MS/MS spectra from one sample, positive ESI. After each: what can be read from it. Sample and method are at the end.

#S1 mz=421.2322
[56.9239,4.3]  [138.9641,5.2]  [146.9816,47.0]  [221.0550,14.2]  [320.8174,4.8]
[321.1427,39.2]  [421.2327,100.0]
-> C18H39NaO7P+; most likely C18H39O7P as [M+Na]+. No structure assigned. Likely class: Organic phosphoric acids and derivatives. Retention 6.5 min.
Annotated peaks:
146.9816 C2H5NaO4P+
221.0550 C6H15NaO5P+
321.1427 C12H27NaO6P+
421.2327 precursor
Structure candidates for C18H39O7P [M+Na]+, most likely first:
0.17 Tri(butoxyethyl)phosphate, CCCCOCCOP(=O)(OCCOCCCC)OCCOCCCC
0.83 none of these

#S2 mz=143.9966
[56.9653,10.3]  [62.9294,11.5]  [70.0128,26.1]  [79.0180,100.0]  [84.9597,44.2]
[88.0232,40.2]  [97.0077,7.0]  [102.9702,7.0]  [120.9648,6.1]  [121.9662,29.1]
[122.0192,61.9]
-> No confident match or formula. Retention 6.9 min.

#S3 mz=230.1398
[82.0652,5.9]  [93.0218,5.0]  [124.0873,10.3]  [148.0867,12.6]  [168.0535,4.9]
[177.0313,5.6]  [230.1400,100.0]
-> Ion formula C12H16N5+; adduct and structure open. Retention 7.4 min.
Annotated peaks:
82.0652 C5H8N+
124.0873 C6H10N3+
148.0867 C8H10N3+ (C4H6N2 lost)
230.1400 precursor

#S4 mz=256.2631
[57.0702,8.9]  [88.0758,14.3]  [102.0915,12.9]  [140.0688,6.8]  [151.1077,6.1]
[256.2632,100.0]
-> C16H34NO+; most likely C16H33NO as [M+H]+. No structure assigned. Retention 7.5 min.
Annotated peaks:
57.0702 C4H9+
88.0758 C4H10NO+
102.0915 C5H12NO+
256.2632 precursor
Structure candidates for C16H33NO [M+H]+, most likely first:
0.42 4-Dodecylmorpholine, CCCCCCCCCCCCN1CCOCC1
0.11 Palmitamide, CCCCCCCCCCCCCCCC(N)=O
0.47 none of these

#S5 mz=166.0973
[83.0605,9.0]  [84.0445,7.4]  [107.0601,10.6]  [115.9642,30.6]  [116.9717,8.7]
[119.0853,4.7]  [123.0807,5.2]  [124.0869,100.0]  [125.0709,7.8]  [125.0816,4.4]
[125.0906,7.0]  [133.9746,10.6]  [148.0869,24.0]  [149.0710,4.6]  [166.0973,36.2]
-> C8H12N3O+; most likely C8H11N3O as [M+H]+. No structure assigned. Retention 8.8 min.
Annotated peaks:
83.0605 C4H7N2+ (C4H5NO lost)
84.0445 C4H6NO+ (C4H6N2 lost)
107.0601 C6H7N2+ (C2H5NO lost)
124.0869 C6H10N3+ (C2H2O lost)
125.0709 C6H9N2O+ (C2H3N lost)
148.0869 C8H10N3+ (H2O lost)
149.0710 C8H9N2O+ (NH3 lost)
166.0973 precursor

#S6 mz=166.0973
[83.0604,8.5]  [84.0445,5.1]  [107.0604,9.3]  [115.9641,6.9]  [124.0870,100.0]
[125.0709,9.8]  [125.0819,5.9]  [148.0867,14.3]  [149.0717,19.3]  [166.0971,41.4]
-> Ion formula C8H12N3O+; adduct and structure open. Retention 11.7 min.
Annotated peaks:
83.0604 C4H7N2+ (C4H5NO lost)
84.0445 C4H6NO+ (C4H6N2 lost)
107.0604 C6H7N2+ (C2H5NO lost)
124.0870 C6H10N3+ (C2H2O lost)
125.0709 C6H9N2O+ (C2H3N lost)
148.0867 C8H10N3+ (H2O lost)
149.0717 C8H9N2O+ (NH3 lost)
166.0971 precursor

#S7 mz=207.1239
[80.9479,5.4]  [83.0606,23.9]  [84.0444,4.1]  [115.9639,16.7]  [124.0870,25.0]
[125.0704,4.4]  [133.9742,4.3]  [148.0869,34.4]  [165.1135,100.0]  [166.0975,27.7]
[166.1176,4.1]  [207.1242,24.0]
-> Ion formula C10H15N4O+; adduct and structure open. Retention 11.8 min.
Annotated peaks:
83.0606 C4H7N2+
84.0444 C4H6NO+
124.0870 C6H10N3+ (C4H5NO lost)
125.0704 C6H9N2O+ (C4H6N2 lost)
148.0869 C8H10N3+ (C2H5NO lost)
165.1135 C8H13N4+ (C2H2O lost)
166.0975 C8H12N3O+ (C2H3N lost)
207.1242 precursor

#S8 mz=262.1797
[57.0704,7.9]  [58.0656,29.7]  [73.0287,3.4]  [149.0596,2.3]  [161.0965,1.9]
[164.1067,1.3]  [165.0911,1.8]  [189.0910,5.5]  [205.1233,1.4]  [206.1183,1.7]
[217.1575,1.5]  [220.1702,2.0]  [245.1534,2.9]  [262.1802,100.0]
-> Ion formula C16H24NO2+; adduct and structure open. Retention 11.8 min.
Annotated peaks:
57.0704 C4H9+
58.0656 C3H8N+
73.0287 C3H5O2+
149.0596 C9H9O2+
161.0965 C11H13O+
164.1067 C10H14NO+ (C6H10O lost)
165.0911 C10H13O2+ (C6H11N lost)
189.0910 C12H13O2+ (C4H11N lost)
205.1233 C13H17O2+ (C3H7N lost)
206.1183 C12H16NO2+ (C4H8 lost)
220.1702 C14H22NO+ (C2H2O lost)
245.1534 C16H21O2+ (NH3 lost)
262.1802 precursor

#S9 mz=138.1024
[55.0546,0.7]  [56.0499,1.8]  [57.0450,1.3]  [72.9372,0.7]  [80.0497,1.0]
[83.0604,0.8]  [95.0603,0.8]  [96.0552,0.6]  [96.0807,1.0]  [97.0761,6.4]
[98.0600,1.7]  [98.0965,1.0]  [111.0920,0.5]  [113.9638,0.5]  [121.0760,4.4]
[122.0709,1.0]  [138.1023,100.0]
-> Ion formula C7H12N3+; adduct and structure open. Retention 11.8 min.
Annotated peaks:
55.0546 C4H7+ (C3H5N3 lost)
56.0499 C3H6N+ (C4H6N2 lost)
57.0450 C2H5N2+ (C5H7N lost)
80.0497 C5H6N+ (C2H6N2 lost)
83.0604 C4H7N2+ (C3H5N lost)
95.0603 C5H7N2+ (C2H5N lost)
96.0552 C4H6N3+ (C3H6 lost)
96.0807 C6H10N+ (CH2N2 lost)
97.0761 C5H9N2+ (C2H3N lost)
98.0965 C6H12N+ (CN2 lost)
111.0920 C6H11N2+ (HCN lost)
121.0760 C7H9N2+ (NH3 lost)
122.0709 C6H8N3+ (CH4 lost)
138.1023 precursor

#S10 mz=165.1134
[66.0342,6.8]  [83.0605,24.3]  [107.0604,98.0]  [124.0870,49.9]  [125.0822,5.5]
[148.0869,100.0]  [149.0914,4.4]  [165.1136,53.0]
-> Ion formula C8H13N4+; adduct and structure open. Retention 11.8 min.
Annotated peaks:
66.0342 C4H4N+ (C4H9N3 lost)
83.0605 C4H7N2+ (C4H6N2 lost)
107.0604 C6H7N2+ (C2H6N2 lost)
124.0870 C6H10N3+ (C2H3N lost)
125.0822 C5H9N4+ (C3H4 lost)
148.0869 C8H10N3+ (NH3 lost)
165.1136 precursor

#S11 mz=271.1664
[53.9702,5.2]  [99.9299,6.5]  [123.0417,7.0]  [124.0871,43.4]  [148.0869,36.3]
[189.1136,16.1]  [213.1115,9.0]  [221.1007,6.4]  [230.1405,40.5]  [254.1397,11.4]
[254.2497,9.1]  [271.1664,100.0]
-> Ion C14H19N6+; neutral C14H18N6, RDBE 9; structure open. Retention 11.9 min.
Annotated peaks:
124.0871 C6H10N3+
148.0869 C8H10N3+
189.1136 C10H13N4+ (C4H6N2 lost)
230.1405 C12H16N5+ (C2H3N lost)
254.1397 C14H16N5+ (NH3 lost)
271.1664 precursor

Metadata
Acquired on: Q Exactive
Sample metadata: run type: blank
Data set: Bacterial inhibitory zone exp 20190118
